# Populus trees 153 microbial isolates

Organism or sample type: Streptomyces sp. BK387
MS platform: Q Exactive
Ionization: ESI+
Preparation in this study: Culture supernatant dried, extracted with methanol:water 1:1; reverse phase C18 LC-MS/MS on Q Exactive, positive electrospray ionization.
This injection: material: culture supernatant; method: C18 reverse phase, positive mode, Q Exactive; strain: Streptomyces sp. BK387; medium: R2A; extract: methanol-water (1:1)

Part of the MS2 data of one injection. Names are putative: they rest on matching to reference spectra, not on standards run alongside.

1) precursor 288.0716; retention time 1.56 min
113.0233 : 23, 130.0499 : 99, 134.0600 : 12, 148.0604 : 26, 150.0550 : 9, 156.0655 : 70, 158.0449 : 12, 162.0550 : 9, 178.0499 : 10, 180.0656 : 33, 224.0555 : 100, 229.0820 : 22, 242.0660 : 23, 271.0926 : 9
Ion formula C11H14NO8+; adduct and structure open. Likely class: Carboxylic acids and derivatives. Confidence 1.00.
Peak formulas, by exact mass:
  113.0233 C5H5O3+ (C6H9NO5 lost)
  130.0499 C5H8NO3+ (C6H6O5 lost)
  134.0600 C8H8NO+ (C3H6O7 lost)
  148.0604 C5H10NO4+ (C6H4O4 lost)
  150.0550 C8H8NO2+ (C3H6O6 lost)
  156.0655 C7H10NO3+ (C4H4O5 lost)
  158.0449 C6H8NO4+ (C5H6O4 lost)
  162.0550 C9H8NO2+ (C2H6O6 lost)
  178.0499 C9H8NO3+ (C2H6O5 lost)
  180.0656 C9H10NO3+ (C2H4O5 lost)
  224.0555 C10H10NO5+ (CH2O2 + H2O lost)
  242.0660 C10H12NO6+ (CH2O2 lost)

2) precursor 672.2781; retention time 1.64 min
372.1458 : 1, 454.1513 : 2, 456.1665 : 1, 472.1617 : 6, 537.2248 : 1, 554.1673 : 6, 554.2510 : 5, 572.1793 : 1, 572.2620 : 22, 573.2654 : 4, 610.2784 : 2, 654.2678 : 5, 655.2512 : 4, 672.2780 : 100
Level 4: C31H38FN7O9 | [M+H]+.
Peak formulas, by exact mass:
  554.1673 C26H25FN5O8+ (C5H14N2O lost)
  572.1793 C26H27FN5O9+ (C5H12N2 lost)
  610.2784 C30H37FN7O6+ (CH2O3 lost)
  654.2678 C31H37FN7O8+ (H2O lost)
  655.2512 C31H36FN6O9+ (NH3 lost)
  672.2780 precursor

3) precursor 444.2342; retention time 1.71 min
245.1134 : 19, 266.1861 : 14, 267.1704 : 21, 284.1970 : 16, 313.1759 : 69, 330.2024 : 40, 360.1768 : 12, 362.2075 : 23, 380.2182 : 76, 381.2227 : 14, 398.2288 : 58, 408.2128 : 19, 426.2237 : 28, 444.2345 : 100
C20H34N3O8+; most likely C20H33N3O8 as [M+H]+. No structure assigned. Confidence 0.90.
Peak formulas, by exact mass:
  245.1134 C10H17N2O5+ (C10H17NO3 lost)
  266.1861 C14H24N3O2+ (C6H10O6 lost)
  267.1704 C14H23N2O3+ (C6H11NO5 lost)
  284.1970 C14H26N3O3+ (C6H8O5 lost)
  313.1759 C15H25N2O5+ (C5H9NO3 lost)
  330.2024 C15H28N3O5+ (C5H6O3 lost)
  360.1768 C15H26N3O7+ (C5H8O lost)
  362.2075 C19H28N3O4+ (CH6O4 lost)
  380.2182 C19H30N3O5+ (CH2O2 + H2O lost)
  398.2288 C19H32N3O6+ (CH2O2 lost)
  408.2128 C20H30N3O6+ (2 H2O lost)
  426.2237 C20H32N3O7+ (H2O lost)
  444.2345 precursor

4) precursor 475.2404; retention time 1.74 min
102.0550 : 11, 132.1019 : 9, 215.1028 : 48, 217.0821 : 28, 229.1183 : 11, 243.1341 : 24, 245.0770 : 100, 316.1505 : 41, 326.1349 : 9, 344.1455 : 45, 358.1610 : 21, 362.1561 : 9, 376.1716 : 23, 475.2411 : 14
C20H35N4O9+; most likely C20H34N4O9 as [M+H]+. No structure assigned. Likely class: Polypeptides. Confidence 0.99.
Peak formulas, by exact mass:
  102.0550 C4H8NO2+
  132.1019 C6H14NO2+
  215.1028 C9H15N2O4+
  217.0821 C8H13N2O5+
  229.1183 C10H17N2O4+
  243.1341 C11H19N2O4+
  245.0770 C9H13N2O6+
  316.1505 C13H22N3O6+ (C7H13NO3 lost)
  326.1349 C14H20N3O6+ (C6H15NO3 lost)
  344.1455 C14H22N3O7+ (C6H13NO2 lost)
  358.1610 C15H24N3O7+ (C5H11NO2 lost)
  362.1561 C14H24N3O8+ (C6H11NO lost)
  376.1716 C15H26N3O8+ (C5H9NO lost)
  475.2411 precursor

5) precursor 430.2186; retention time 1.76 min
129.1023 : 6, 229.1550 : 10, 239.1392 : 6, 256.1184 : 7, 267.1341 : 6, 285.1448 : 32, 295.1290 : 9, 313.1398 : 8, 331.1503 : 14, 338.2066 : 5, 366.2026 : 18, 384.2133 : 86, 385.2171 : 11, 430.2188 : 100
C19H32N3O8+; most likely C19H31N3O8 as [M+H]+. No structure assigned. Likely class: Carboxylic acids and derivatives. Confidence 0.95.
Peak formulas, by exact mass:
  129.1023 C6H13N2O+
  229.1550 C11H21N2O3+
  239.1392 C12H19N2O3+ (C7H13NO5 lost)
  256.1184 C12H18NO5+ (C7H14N2O3 lost)
  267.1341 C13H19N2O4+ (C6H13NO4 lost)
  285.1448 C13H21N2O5+ (C6H11NO3 lost)
  295.1290 C14H19N2O5+ (C5H13NO3 lost)
  313.1398 C14H21N2O6+ (C5H11NO2 lost)
  331.1503 C14H23N2O7+ (C5H9NO lost)
  338.2066 C17H28N3O4+ (C2H4O4 lost)
  366.2026 C18H28N3O5+ (CH2O2 + H2O lost)
  384.2133 C18H30N3O6+ (CH2O2 lost)
  430.2188 precursor

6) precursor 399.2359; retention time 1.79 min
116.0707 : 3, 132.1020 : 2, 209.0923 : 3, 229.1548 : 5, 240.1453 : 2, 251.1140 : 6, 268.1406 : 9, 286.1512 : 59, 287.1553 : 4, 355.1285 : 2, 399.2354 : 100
C17H31N6O5+; most likely C17H30N6O5 as [M+H]+. No structure assigned. Confidence 0.96.
Peak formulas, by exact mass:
  116.0707 C5H10NO2+
  209.0923 C10H13N2O3+ (C7H18N4O2 lost)
  229.1548 C11H21N2O3+ (C6H10N4O2 lost)
  251.1140 C11H15N4O3+ (C6H16N2O2 lost)
  268.1406 C11H18N5O3+ (C6H13NO2 lost)
  286.1512 C11H20N5O4+ (C6H11NO lost)
  399.2354 precursor

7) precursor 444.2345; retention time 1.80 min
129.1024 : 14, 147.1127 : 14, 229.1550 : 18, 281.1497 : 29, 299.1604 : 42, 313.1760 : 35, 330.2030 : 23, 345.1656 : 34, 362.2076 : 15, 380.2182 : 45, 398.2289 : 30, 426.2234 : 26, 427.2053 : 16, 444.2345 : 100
C20H34N3O8+; most likely C20H33N3O8 as [M+H]+. No structure assigned. Likely class: Carboxylic acids and derivatives. Confidence 0.84.
Peak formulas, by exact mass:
  129.1024 C6H13N2O+
  147.1127 C6H15N2O2+
  229.1550 C11H21N2O3+
  281.1497 C14H21N2O4+ (C6H13NO4 lost)
  299.1604 C14H23N2O5+ (C6H11NO3 lost)
  313.1760 C15H25N2O5+ (C5H9NO3 lost)
  330.2030 C15H28N3O5+ (C5H6O3 lost)
  345.1656 C15H25N2O7+ (C5H9NO lost)
  362.2076 C19H28N3O4+ (CH6O4 lost)
  380.2182 C19H30N3O5+ (CH2O2 + H2O lost)
  398.2289 C19H32N3O6+ (CH2O2 lost)
  426.2234 C20H32N3O7+ (H2O lost)
  444.2345 precursor

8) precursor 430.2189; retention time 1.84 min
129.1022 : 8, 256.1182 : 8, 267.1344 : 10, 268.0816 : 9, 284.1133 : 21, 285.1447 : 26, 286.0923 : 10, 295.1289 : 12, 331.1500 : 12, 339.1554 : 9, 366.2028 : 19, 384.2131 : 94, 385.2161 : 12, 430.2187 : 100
C19H32N3O8+; most likely C19H31N3O8 as [M+H]+. No structure assigned. Likely class: Carboxylic acids and derivatives. Confidence 0.96.
Peak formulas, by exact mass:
  129.1022 C6H13N2O+
  256.1182 C12H18NO5+ (C7H14N2O3 lost)
  267.1344 C13H19N2O4+ (C6H13NO4 lost)
  268.0816 C12H14NO6+ (C7H18N2O2 lost)
  284.1133 C13H18NO6+ (C6H14N2O2 lost)
  285.1447 C13H21N2O5+ (C6H11NO3 lost)
  286.0923 C12H16NO7+ (C7H16N2O lost)
  295.1289 C14H19N2O5+ (C5H13NO3 lost)
  331.1500 C14H23N2O7+ (C5H9NO lost)
  339.1554 C16H23N2O6+ (C3H9NO2 lost)
  366.2028 C18H28N3O5+ (CH2O2 + H2O lost)
  384.2131 C18H30N3O6+ (CH2O2 lost)
  430.2187 precursor

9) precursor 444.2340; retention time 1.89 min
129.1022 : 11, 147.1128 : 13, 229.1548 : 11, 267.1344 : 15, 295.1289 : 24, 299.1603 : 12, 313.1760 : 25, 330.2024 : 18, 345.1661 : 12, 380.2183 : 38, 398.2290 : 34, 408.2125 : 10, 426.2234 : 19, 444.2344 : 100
C20H34N3O8+; most likely C20H33N3O8 as [M+H]+. No structure assigned. Likely class: Carboxylic acids and derivatives. Confidence 0.93.
Peak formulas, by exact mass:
  129.1022 C6H13N2O+
  147.1128 C6H15N2O2+
  229.1548 C11H21N2O3+
  267.1344 C13H19N2O4+ (C7H15NO4 lost)
  295.1289 C14H19N2O5+ (C6H15NO3 lost)
  299.1603 C14H23N2O5+ (C6H11NO3 lost)
  313.1760 C15H25N2O5+ (C5H9NO3 lost)
  330.2024 C15H28N3O5+ (C5H6O3 lost)
  345.1661 C15H25N2O7+ (C5H9NO lost)
  380.2183 C19H30N3O5+ (CH2O2 + H2O lost)
  398.2290 C19H32N3O6+ (CH2O2 lost)
  408.2125 C20H30N3O6+ (2 H2O lost)
  426.2234 C20H32N3O7+ (H2O lost)
  444.2344 precursor

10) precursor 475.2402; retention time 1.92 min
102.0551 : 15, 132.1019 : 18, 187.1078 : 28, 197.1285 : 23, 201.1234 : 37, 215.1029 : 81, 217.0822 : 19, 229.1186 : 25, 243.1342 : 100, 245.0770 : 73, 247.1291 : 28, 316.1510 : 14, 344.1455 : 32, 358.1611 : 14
C20H35N4O9+; most likely C20H34N4O9 as [M+H]+. No structure assigned. Confidence 0.98.
Peak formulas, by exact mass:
  102.0551 C4H8NO2+
  132.1019 C6H14NO2+
  187.1078 C8H15N2O3+
  197.1285 C10H17N2O2+
  201.1234 C9H17N2O3+
  215.1029 C9H15N2O4+
  217.0822 C8H13N2O5+
  229.1186 C10H17N2O4+
  243.1342 C11H19N2O4+
  245.0770 C9H13N2O6+
  247.1291 C10H19N2O5+
  316.1510 C13H22N3O6+ (C7H13NO3 lost)
  344.1455 C14H22N3O7+ (C6H13NO2 lost)
  358.1611 C15H24N3O7+ (C5H11NO2 lost)

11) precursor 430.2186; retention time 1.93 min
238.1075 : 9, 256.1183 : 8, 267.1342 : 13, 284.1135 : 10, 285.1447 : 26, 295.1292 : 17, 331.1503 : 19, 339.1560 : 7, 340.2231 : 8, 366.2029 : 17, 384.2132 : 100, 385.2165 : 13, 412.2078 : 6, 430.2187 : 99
C19H32N3O8+; most likely C19H31N3O8 as [M+H]+. No structure assigned. Likely class: Carboxylic acids and derivatives. Confidence 0.97.
Peak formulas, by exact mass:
  238.1075 C12H16NO4+ (C7H16N2O4 lost)
  256.1183 C12H18NO5+ (C7H14N2O3 lost)
  267.1342 C13H19N2O4+ (C6H13NO4 lost)
  284.1135 C13H18NO6+ (C6H14N2O2 lost)
  285.1447 C13H21N2O5+ (C6H11NO3 lost)
  295.1292 C14H19N2O5+ (C5H13NO3 lost)
  331.1503 C14H23N2O7+ (C5H9NO lost)
  339.1560 C16H23N2O6+ (C3H9NO2 lost)
  340.2231 C17H30N3O4+ (C2H2O4 lost)
  366.2029 C18H28N3O5+ (CH2O2 + H2O lost)
  384.2132 C18H30N3O6+ (CH2O2 lost)
  412.2078 C19H30N3O7+ (H2O lost)
  430.2187 precursor

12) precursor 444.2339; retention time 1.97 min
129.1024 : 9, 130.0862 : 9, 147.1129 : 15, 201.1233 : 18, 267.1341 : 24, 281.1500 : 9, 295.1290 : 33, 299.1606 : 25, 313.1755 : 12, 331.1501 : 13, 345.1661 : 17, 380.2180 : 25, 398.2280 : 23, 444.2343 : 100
C20H34N3O8+; most likely C20H33N3O8 as [M+H]+. No structure assigned. Confidence 0.85.
Peak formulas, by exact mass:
  129.1024 C6H13N2O+
  130.0862 C6H12NO2+
  147.1129 C6H15N2O2+
  201.1233 C9H17N2O3+
  267.1341 C13H19N2O4+ (C7H15NO4 lost)
  281.1500 C14H21N2O4+ (C6H13NO4 lost)
  295.1290 C14H19N2O5+ (C6H15NO3 lost)
  299.1606 C14H23N2O5+ (C6H11NO3 lost)
  313.1755 C15H25N2O5+ (C5H9NO3 lost)
  331.1501 C14H23N2O7+ (C6H11NO lost)
  345.1661 C15H25N2O7+ (C5H9NO lost)
  380.2180 C19H30N3O5+ (CH2O2 + H2O lost)
  398.2280 C19H32N3O6+ (CH2O2 lost)
  444.2343 precursor

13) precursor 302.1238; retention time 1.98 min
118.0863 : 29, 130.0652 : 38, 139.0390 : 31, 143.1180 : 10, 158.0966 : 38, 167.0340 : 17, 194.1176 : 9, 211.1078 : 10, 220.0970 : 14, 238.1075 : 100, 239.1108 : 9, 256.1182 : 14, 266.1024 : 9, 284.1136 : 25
C13H20NO7+; most likely C13H19NO7 as [M+H]+. No structure assigned. Confidence 0.89.
Peak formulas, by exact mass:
  118.0863 C5H12NO2+ (C8H8O5 lost)
  130.0652 C9H8N+ (C4H12O7 lost)
  139.0390 C7H7O3+ (C6H13NO4 lost)
  158.0966 C11H12N+ (C2H8O7 lost)
  167.0340 C8H7O4+ (C5H13NO3 lost)
  194.1176 C11H16NO2+ (C2H4O5 lost)
  220.0970 C12H14NO3+ (CH6O4 lost)
  238.1075 C12H16NO4+ (CH2O2 + H2O lost)
  256.1182 C12H18NO5+ (CH2O2 lost)
  266.1024 C13H16NO5+ (2 H2O lost)
  284.1136 C13H18NO6+ (H2O lost)

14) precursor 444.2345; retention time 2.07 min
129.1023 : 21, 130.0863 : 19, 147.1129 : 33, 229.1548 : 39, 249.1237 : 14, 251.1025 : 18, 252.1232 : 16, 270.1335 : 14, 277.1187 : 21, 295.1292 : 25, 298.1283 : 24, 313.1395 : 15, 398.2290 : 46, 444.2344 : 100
C20H34N3O8+; most likely C20H33N3O8 as [M+H]+. No structure assigned. Confidence 0.86.
Peak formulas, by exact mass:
  129.1023 C6H13N2O+
  130.0863 C6H12NO2+
  147.1129 C6H15N2O2+
  229.1548 C11H21N2O3+
  249.1237 C13H17N2O3+ (C7H17NO5 lost)
  251.1025 C12H15N2O4+ (C8H19NO4 lost)
  252.1232 C13H18NO4+ (C7H16N2O4 lost)
  270.1335 C13H20NO5+ (C7H14N2O3 lost)
  295.1292 C14H19N2O5+ (C6H15NO3 lost)
  298.1283 C14H20NO6+ (C6H14N2O2 lost)
  313.1395 C14H21N2O6+ (C6H13NO2 lost)
  398.2290 C19H32N3O6+ (CH2O2 lost)
  444.2344 precursor

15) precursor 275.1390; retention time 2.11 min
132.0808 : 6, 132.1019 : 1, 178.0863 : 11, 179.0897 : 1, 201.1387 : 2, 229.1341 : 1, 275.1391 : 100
Ion formula C15H19N2O3+; adduct and structure open. Confidence 0.99.
Peak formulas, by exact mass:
  132.0808 C9H10N+ (C6H9NO3 lost)
  132.1019 C6H14NO2+ (C9H5NO lost)
  178.0863 C10H12NO2+ (C5H7NO lost)
  201.1387 C13H17N2+ (C2H2O3 lost)
  229.1341 C14H17N2O+ (CH2O2 lost)
  275.1391 precursor

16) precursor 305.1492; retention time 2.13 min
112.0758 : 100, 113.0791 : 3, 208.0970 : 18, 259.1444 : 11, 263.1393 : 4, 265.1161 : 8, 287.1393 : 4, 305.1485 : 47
C16H21N2O4+; most likely C16H20N2O4 as [M+H]+. No structure assigned. Likely class: Carboxylic acids and derivatives. Confidence 0.96.
Peak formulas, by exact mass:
  112.0758 C6H10NO+ (C10H11NO3 lost)
  208.0970 C11H14NO3+ (C5H7NO lost)
  259.1444 C15H19N2O2+ (CH2O2 lost)
  263.1393 C14H19N2O3+ (C2H2O lost)
  287.1393 C16H19N2O3+ (H2O lost)
  305.1485 precursor
Candidates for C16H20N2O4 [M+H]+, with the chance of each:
  CC(=O)N1CCCC1C(=O)NC(Cc1ccccc1)C(=O)O 0.23
  CC(=O)NC(Cc1ccccc1)C(=O)N1CCCC1C(=O)O 0.04
  other 0.73

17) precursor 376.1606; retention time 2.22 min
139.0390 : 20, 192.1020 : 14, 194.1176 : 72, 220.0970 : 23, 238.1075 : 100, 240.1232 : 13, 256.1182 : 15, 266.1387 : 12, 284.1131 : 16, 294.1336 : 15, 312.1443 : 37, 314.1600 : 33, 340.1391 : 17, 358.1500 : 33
Ion formula C16H26NO9+; adduct and structure open. Likely class: Carboxylic acids and derivatives. Confidence 0.99.
Peak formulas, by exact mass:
  139.0390 C7H7O3+
  192.1020 C11H14NO2+ (C5H12O7 lost)
  194.1176 C11H16NO2+ (C5H10O7 lost)
  238.1075 C12H16NO4+ (C4H10O5 lost)
  240.1232 C12H18NO4+ (C4H8O5 lost)
  256.1182 C12H18NO5+ (C4H8O4 lost)
  266.1387 C14H20NO4+ (C2H6O5 lost)
  284.1131 C13H18NO6+ (C3H8O3 lost)
  294.1336 C15H20NO5+ (CH6O4 lost)
  312.1443 C15H22NO6+ (CH2O2 + H2O lost)
  314.1600 C15H24NO6+ (CH2O3 lost)
  340.1391 C16H22NO7+ (2 H2O lost)
  358.1500 C16H24NO8+ (H2O lost)

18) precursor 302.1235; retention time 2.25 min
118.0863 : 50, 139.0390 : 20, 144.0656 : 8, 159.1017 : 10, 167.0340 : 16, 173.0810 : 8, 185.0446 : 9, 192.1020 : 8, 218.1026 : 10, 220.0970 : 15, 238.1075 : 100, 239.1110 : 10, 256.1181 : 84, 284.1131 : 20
C13H20NO7+; most likely C13H19NO7 as [M+H]+. No structure assigned. Confidence 0.98.
Peak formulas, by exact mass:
  118.0863 C5H12NO2+ (C8H8O5 lost)
  139.0390 C7H7O3+ (C6H13NO4 lost)
  144.0656 C6H10NO3+ (C7H10O4 lost)
  159.1017 C8H15O3+ (C5H5NO4 lost)
  167.0340 C8H7O4+ (C5H13NO3 lost)
  173.0810 C8H13O4+ (C5H7NO3 lost)
  185.0446 C8H9O5+ (C5H11NO2 lost)
  192.1020 C11H14NO2+ (C2H6O5 lost)
  218.1026 C9H16NO5+ (C4H4O2 lost)
  220.0970 C12H14NO3+ (CH6O4 lost)
  238.1075 C12H16NO4+ (CH2O2 + H2O lost)
  256.1181 C12H18NO5+ (CH2O2 lost)
  284.1131 C13H18NO6+ (H2O lost)

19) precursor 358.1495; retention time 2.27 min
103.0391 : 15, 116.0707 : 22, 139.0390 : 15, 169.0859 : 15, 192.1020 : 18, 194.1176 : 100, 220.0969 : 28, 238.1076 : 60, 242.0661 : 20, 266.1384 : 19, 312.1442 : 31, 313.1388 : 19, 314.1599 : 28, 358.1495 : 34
Ion formula C16H24NO8+; adduct and structure open. Confidence 1.00.
Peak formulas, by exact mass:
  103.0391 C4H7O3+
  116.0707 C5H10NO2+
  139.0390 C7H7O3+
  169.0859 C9H13O3+ (C7H11NO5 lost)
  192.1020 C11H14NO2+ (C5H10O6 lost)
  194.1176 C11H16NO2+ (C5H8O6 lost)
  220.0969 C12H14NO3+ (C4H10O5 lost)
  238.1076 C12H16NO4+ (C4H8O4 lost)
  242.0661 C10H12NO6+ (C6H12O2 lost)
  266.1384 C14H20NO4+ (C2H4O4 lost)
  312.1442 C15H22NO6+ (CH2O2 lost)
  314.1599 C15H24NO6+ (CO2 lost)
  358.1495 precursor

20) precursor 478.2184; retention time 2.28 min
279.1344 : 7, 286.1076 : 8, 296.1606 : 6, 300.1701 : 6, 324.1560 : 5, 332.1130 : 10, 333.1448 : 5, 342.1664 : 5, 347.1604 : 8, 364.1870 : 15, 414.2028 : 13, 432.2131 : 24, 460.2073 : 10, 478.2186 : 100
C23H32N3O8+; most likely C23H31N3O8 as [M+H]+. No structure assigned. Likely class: Carboxylic acids and derivatives. Confidence 0.96.
Peak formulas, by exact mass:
  279.1344 C14H19N2O4+ (C9H13NO4 lost)
  286.1076 C16H16NO4+ (C7H16N2O4 lost)
  296.1606 C14H22N3O4+ (C9H10O4 lost)
  300.1701 C17H22N3O2+ (C6H10O6 lost)
  324.1560 C15H22N3O5+ (C8H10O3 lost)
  332.1130 C17H18NO6+ (C6H14N2O2 lost)
  333.1448 C17H21N2O5+ (C6H11NO3 lost)
  342.1664 C15H24N3O6+ (C8H8O2 lost)
  347.1604 C18H23N2O5+ (C5H9NO3 lost)
  364.1870 C18H26N3O5+ (C5H6O3 lost)
  414.2028 C22H28N3O5+ (CH2O2 + H2O lost)
  432.2131 C22H30N3O6+ (CH2O2 lost)
  460.2073 C23H30N3O7+ (H2O lost)
  478.2186 precursor

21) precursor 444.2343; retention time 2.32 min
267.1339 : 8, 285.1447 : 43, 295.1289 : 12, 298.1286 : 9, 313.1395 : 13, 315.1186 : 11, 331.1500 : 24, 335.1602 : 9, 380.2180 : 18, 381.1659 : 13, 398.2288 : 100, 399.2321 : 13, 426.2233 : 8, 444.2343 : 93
C20H34N3O8+; most likely C20H33N3O8 as [M+H]+. No structure assigned. Confidence 0.89.
Peak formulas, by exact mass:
  267.1339 C13H19N2O4+ (C7H15NO4 lost)
  285.1447 C13H21N2O5+ (C7H13NO3 lost)
  295.1289 C14H19N2O5+ (C6H15NO3 lost)
  298.1286 C14H20NO6+ (C6H14N2O2 lost)
  313.1395 C14H21N2O6+ (C6H13NO2 lost)
  315.1186 C13H19N2O7+ (C7H15NO lost)
  331.1500 C14H23N2O7+ (C6H11NO lost)
  335.1602 C17H23N2O5+ (C3H11NO3 lost)
  380.2180 C19H30N3O5+ (CH2O2 + H2O lost)
  381.1659 C18H25N2O7+ (C2H9NO lost)
  398.2288 C19H32N3O6+ (CH2O2 lost)
  426.2233 C20H32N3O7+ (H2O lost)
  444.2343 precursor

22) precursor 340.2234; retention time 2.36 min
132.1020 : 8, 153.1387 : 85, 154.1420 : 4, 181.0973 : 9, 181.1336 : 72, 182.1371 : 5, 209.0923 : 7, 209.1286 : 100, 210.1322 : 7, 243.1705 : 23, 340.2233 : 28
C17H30N3O4+; most likely C17H29N3O4 as [M+H]+. No structure assigned. Confidence 0.98.
Peak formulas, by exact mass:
  132.1020 C6H14NO2+
  153.1387 C9H17N2+ (C8H13NO4 lost)
  181.0973 C9H13N2O2+ (C8H17NO2 lost)
  181.1336 C10H17N2O+ (C7H13NO3 lost)
  209.0923 C10H13N2O3+ (C7H17NO lost)
  209.1286 C11H17N2O2+ (C6H13NO2 lost)
  243.1705 C12H23N2O3+ (C5H7NO lost)
  340.2233 precursor

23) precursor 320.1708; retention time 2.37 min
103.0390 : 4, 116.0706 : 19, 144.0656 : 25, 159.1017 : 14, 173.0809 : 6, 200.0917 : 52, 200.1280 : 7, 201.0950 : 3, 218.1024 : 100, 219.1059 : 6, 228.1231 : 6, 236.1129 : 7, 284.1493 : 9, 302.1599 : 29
C14H26NO7+; most likely C14H25NO7 as [M+H]+. No structure assigned. Likely class: Carboxylic acids and derivatives. Confidence 0.89.
Peak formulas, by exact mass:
  116.0706 C5H10NO2+
  144.0656 C6H10NO3+ (C8H16O4 lost)
  159.1017 C8H15O3+ (C6H11NO4 lost)
  173.0809 C8H13O4+ (C6H13NO3 lost)
  200.0917 C9H14NO4+ (C5H12O3 lost)
  200.1280 C10H18NO3+ (C4H8O4 lost)
  218.1024 C9H16NO5+ (C5H10O2 lost)
  228.1231 C11H18NO4+ (C3H8O3 lost)
  236.1129 C9H18NO6+ (C5H8O lost)
  284.1493 C14H22NO5+ (2 H2O lost)
  302.1599 C14H24NO6+ (H2O lost)

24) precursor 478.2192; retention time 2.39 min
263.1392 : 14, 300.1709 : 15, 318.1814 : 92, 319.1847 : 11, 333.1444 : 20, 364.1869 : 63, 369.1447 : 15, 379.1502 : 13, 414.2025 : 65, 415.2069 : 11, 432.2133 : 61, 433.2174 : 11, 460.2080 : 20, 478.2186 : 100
C23H32N3O8+; most likely C23H31N3O8 as [M+H]+. No structure assigned. Likely class: Carboxylic acids and derivatives. Confidence 0.93.
Peak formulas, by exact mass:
  263.1392 C14H19N2O3+
  300.1709 C17H22N3O2+ (C6H10O6 lost)
  318.1814 C17H24N3O3+ (C6H8O5 lost)
  333.1444 C17H21N2O5+ (C6H11NO3 lost)
  364.1869 C18H26N3O5+ (C5H6O3 lost)
  369.1447 C20H21N2O5+ (C3H11NO3 lost)
  379.1502 C18H23N2O7+ (C5H9NO lost)
  414.2025 C22H28N3O5+ (CH2O2 + H2O lost)
  432.2133 C22H30N3O6+ (CH2O2 lost)
  460.2080 C23H30N3O7+ (H2O lost)
  478.2186 precursor

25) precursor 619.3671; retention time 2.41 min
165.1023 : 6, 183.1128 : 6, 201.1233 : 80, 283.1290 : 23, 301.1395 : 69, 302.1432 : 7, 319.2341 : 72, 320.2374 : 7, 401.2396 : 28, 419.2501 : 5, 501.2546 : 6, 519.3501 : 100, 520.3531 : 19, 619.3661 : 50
Level 3: C27H50N6O10 | [M+H]+ | Desferrioxamine G1 or isomer | NCCCCCN(O)C(=O)CCC(=O)NCCCCCN(O)C(=O)CCC(=O)NCCCCCN(O)C(=O)CCC(=O)O. Class: Fatty Acyls.
Peak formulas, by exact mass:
  201.1233 C9H17N2O3+
  301.1395 C13H21N2O6+
  319.2341 C14H31N4O4+
  519.3501 C23H47N6O7+ (C4H4O3 lost)
  619.3661 precursor

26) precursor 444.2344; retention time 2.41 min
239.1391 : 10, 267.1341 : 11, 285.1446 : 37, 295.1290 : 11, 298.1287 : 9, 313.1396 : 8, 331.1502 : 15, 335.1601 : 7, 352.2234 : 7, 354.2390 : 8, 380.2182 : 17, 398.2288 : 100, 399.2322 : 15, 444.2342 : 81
C20H34N3O8+; most likely C20H33N3O8 as [M+H]+. No structure assigned. Likely class: Carboxylic acids and derivatives. Confidence 0.94.
Peak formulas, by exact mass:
  239.1391 C12H19N2O3+
  267.1341 C13H19N2O4+ (C7H15NO4 lost)
  285.1446 C13H21N2O5+ (C7H13NO3 lost)
  295.1290 C14H19N2O5+ (C6H15NO3 lost)
  298.1287 C14H20NO6+ (C6H14N2O2 lost)
  313.1396 C14H21N2O6+ (C6H13NO2 lost)
  331.1502 C14H23N2O7+ (C6H11NO lost)
  335.1601 C17H23N2O5+ (C3H11NO3 lost)
  352.2234 C18H30N3O4+ (C2H4O4 lost)
  354.2390 C18H32N3O4+ (C2H2O4 lost)
  380.2182 C19H30N3O5+ (CH2O2 + H2O lost)
  398.2288 C19H32N3O6+ (CH2O2 lost)
  444.2342 precursor

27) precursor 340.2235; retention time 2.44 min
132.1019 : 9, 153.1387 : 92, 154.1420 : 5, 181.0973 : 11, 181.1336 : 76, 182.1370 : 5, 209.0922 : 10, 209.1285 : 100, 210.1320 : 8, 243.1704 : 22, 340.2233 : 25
C17H30N3O4+; most likely C17H29N3O4 as [M+H]+. No structure assigned. Confidence 0.98.
Peak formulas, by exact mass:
  132.1019 C6H14NO2+
  153.1387 C9H17N2+ (C8H13NO4 lost)
  181.0973 C9H13N2O2+ (C8H17NO2 lost)
  181.1336 C10H17N2O+ (C7H13NO3 lost)
  209.0922 C10H13N2O3+ (C7H17NO lost)
  209.1285 C11H17N2O2+ (C6H13NO2 lost)
  243.1704 C12H23N2O3+ (C5H7NO lost)
  340.2233 precursor

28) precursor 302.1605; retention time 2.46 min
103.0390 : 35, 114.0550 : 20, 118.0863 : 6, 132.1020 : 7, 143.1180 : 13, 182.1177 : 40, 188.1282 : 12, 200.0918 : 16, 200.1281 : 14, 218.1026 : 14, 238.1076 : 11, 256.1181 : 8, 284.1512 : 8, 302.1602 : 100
Ion formula probably C14H24NO6+. Confidence 0.76.
Peak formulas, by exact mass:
  103.0390 C4H7O3+ (C10H17NO3 lost)
  114.0550 C5H8NO2+ (C9H16O4 lost)
  118.0863 C5H12NO2+ (C9H12O4 lost)
  132.1020 C6H14NO2+ (C8H10O4 lost)
  182.1177 C10H16NO2+ (C4H8O4 lost)
  188.1282 C9H18NO3+ (C5H6O3 lost)
  200.0918 C9H14NO4+ (C5H10O2 lost)
  200.1281 C10H18NO3+ (C4H6O3 lost)
  218.1026 C9H16NO5+ (C5H8O lost)
  238.1076 C12H16NO4+ (C2H8O2 lost)
  256.1181 C12H18NO5+ (C2H6O lost)
  302.1602 precursor

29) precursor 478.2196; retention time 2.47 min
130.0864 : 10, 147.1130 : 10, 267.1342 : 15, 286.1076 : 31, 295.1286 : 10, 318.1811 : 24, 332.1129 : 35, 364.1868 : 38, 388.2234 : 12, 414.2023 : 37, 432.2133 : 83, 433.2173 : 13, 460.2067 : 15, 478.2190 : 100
C23H32N3O8+; most likely C23H31N3O8 as [M+H]+. No structure assigned. Confidence 0.95.
Peak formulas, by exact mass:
  130.0864 C6H12NO2+
  147.1130 C6H15N2O2+
  267.1342 C13H19N2O4+
  286.1076 C16H16NO4+ (C7H16N2O4 lost)
  295.1286 C14H19N2O5+ (C9H13NO3 lost)
  318.1811 C17H24N3O3+ (C6H8O5 lost)
  332.1129 C17H18NO6+ (C6H14N2O2 lost)
  364.1868 C18H26N3O5+ (C5H6O3 lost)
  388.2234 C21H30N3O4+ (C2H2O4 lost)
  414.2023 C22H28N3O5+ (CH2O2 + H2O lost)
  432.2133 C22H30N3O6+ (CH2O2 lost)
  460.2067 C23H30N3O7+ (H2O lost)
  478.2190 precursor

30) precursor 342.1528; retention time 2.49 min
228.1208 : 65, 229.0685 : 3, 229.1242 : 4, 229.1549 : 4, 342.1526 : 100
C14H25NNaO7+; most likely C14H25NO7 as [M+Na]+. No structure assigned. Likely class: Carboxylic acids and derivatives. Another ion of the same compound would help confirm this. Confidence 0.93.
Peak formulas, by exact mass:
  228.1208 C9H19NNaO4+ (C5H6O3 lost)
  229.0685 C8H14NaO6+ (C6H11NO lost)
  342.1526 precursor

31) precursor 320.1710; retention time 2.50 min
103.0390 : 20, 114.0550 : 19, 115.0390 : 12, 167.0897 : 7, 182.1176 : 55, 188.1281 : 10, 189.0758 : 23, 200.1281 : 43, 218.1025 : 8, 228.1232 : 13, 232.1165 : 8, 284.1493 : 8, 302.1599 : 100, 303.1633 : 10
C14H26NO7+; most likely C14H25NO7 as [M+H]+. No structure assigned. Likely class: Carboxylic acids and derivatives. Confidence 0.99.
Peak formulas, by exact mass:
  103.0390 C4H7O3+
  114.0550 C5H8NO2+
  115.0390 C5H7O3+
  182.1176 C10H16NO2+ (C4H10O5 lost)
  188.1281 C9H18NO3+ (C5H8O4 lost)
  189.0758 C8H13O5+ (C6H13NO2 lost)
  200.1281 C10H18NO3+ (C4H8O4 lost)
  218.1025 C9H16NO5+ (C5H10O2 lost)
  228.1232 C11H18NO4+ (C3H8O3 lost)
  284.1493 C14H22NO5+ (2 H2O lost)
  302.1599 C14H24NO6+ (H2O lost)

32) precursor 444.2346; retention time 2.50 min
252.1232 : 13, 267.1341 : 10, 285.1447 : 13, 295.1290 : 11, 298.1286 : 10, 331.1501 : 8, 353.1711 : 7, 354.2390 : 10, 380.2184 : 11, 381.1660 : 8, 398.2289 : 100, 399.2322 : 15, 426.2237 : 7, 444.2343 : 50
C20H34N3O8+; most likely C20H33N3O8 as [M+H]+. No structure assigned. Likely class: Carboxylic acids and derivatives. Confidence 0.94.
Peak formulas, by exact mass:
  252.1232 C13H18NO4+ (C7H16N2O4 lost)
  267.1341 C13H19N2O4+ (C7H15NO4 lost)
  285.1447 C13H21N2O5+ (C7H13NO3 lost)
  295.1290 C14H19N2O5+ (C6H15NO3 lost)
  298.1286 C14H20NO6+ (C6H14N2O2 lost)
  331.1501 C14H23N2O7+ (C6H11NO lost)
  353.1711 C17H25N2O6+ (C3H9NO2 lost)
  354.2390 C18H32N3O4+ (C2H2O4 lost)
  380.2184 C19H30N3O5+ (CH2O2 + H2O lost)
  381.1660 C18H25N2O7+ (C2H9NO lost)
  398.2289 C19H32N3O6+ (CH2O2 lost)
  426.2237 C20H32N3O7+ (H2O lost)
  444.2343 precursor

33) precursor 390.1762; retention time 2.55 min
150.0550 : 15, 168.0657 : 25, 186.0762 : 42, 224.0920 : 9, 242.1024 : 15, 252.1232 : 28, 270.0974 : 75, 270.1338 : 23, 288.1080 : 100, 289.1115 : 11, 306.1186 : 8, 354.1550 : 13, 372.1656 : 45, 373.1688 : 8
Ion formula C17H28NO9+; adduct and structure open. Confidence 1.00.
Peak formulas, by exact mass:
  150.0550 C8H8NO2+
  168.0657 C8H10NO3+
  186.0762 C8H12NO4+
  224.0920 C11H14NO4+ (C6H14O5 lost)
  242.1024 C11H16NO5+ (C6H12O4 lost)
  252.1232 C13H18NO4+ (C4H10O5 lost)
  270.0974 C12H16NO6+ (C5H12O3 lost)
  270.1338 C13H20NO5+ (C4H8O4 lost)
  288.1080 C12H18NO7+ (C5H10O2 lost)
  306.1186 C12H20NO8+ (C5H8O lost)
  354.1550 C17H24NO7+ (2 H2O lost)
  372.1656 C17H26NO8+ (H2O lost)
